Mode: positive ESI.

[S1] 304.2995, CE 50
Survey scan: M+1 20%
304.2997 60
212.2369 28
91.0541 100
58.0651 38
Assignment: Benzododecinium, CCCCCCCCCCCC[N+](C)(C)Cc1ccccc1 or a close isomer (C21H38N, [M]+). Class: Benzene and substituted derivatives. Retention 6.7 min.
Peak formulas, by exact mass: 58.0651 C3H8N+ | 91.0541 C7H7+ | 212.2369 C14H30N+ (C7H8 lost) | 304.2997 C21H38N+ precursor
Structure candidates for C21H38N [M]+, most likely first: Benzododecinium, CCCCCCCCCCCC[N+](C)(C)Cc1ccccc1 0.97 | not listed 0.03

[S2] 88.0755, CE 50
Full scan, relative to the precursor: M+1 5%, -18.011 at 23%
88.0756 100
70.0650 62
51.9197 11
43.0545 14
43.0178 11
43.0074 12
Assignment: Ion formula C4H10NO+; adduct and structure open. Possibly formed in the source. Retention 6.7 min.
Peak formulas, by exact mass: 43.0178 C2H3O+ (C2H7N lost) | 43.0545 C3H7+ (CH3NO lost) | 70.0650 C4H8N+ (H2O lost) | 88.0756 C4H10NO+ precursor

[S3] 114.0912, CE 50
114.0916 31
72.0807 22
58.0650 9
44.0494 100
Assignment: Ion formula C6H12NO+; adduct and structure open. Retention 6.7 min.
Peak formulas, by exact mass: 44.0494 C2H6N+ (C4H6O lost) | 58.0650 C3H8N+ (C3H4O lost) | 72.0807 C4H10N+ (C2H2O lost) | 114.0916 C6H12NO+ precursor

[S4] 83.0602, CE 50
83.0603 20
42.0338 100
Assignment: Ion formula C4H7N2+; adduct and structure open. Retention 6.7 min.
Peak formulas, by exact mass: 42.0338 C2H4N+ (C2H3N lost) | 83.0603 C4H7N2+ precursor

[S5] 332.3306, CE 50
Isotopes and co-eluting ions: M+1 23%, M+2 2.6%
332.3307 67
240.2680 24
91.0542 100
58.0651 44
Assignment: Ion formula C23H42N+; adduct and structure open. Class: Benzene and substituted derivatives. Retention 6.7 min.
Peak formulas, by exact mass: 58.0651 C3H8N+ | 91.0542 C7H7+ | 240.2680 C16H34N+ (C7H8 lost)

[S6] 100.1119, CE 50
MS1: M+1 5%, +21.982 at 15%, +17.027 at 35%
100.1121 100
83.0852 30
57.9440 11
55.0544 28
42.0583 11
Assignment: Ion formula C6H14N+; adduct and structure open. Retention 6.7 min.
Peak formulas, by exact mass: 55.0544 C4H7+ (C2H7N lost) | 83.0852 C6H11+ (NH3 lost) | 100.1121 C6H14N+ precursor

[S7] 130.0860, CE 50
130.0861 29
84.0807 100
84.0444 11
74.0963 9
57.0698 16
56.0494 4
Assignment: Ion C6H12NO2+, likely [M+H]+ of C6H11NO2; structure open. Class: Carboxylic acids and derivatives. Retention 6.7 min.
Peak formulas, by exact mass: 56.0494 C3H6N+ (C3H6O2 lost) | 57.0698 C4H9+ (C2H3NO2 lost) | 74.0963 C4H12N+ (C2O2 lost) | 84.0444 C4H6NO+ (C2H6O lost) | 84.0807 C5H10N+ (CH2O2 lost) | 130.0861 C6H12NO2+ precursor

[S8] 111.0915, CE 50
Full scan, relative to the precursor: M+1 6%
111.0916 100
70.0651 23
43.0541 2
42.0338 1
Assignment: Ion formula C6H11N2+; adduct and structure open. Retention 6.8 min.
Peak formulas, by exact mass: 42.0338 C2H4N+ (C4H7N lost) | 43.0541 C3H7+ (C3H4N2 lost) | 70.0651 C4H8N+ (C2H3N lost) | 111.0916 C6H11N2+ precursor

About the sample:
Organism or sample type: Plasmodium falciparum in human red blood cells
Acquired on: Thermo Orbitrap Exploris 240
This injection: health: infected; material: red blood cells; strain: PfD7-GFP; time: 12 h; dose: 41 µM; chromatography: HILIC; Atlantis Premier BEH Z-HILIC (100 x 2.1mm, 1.7um)
Study: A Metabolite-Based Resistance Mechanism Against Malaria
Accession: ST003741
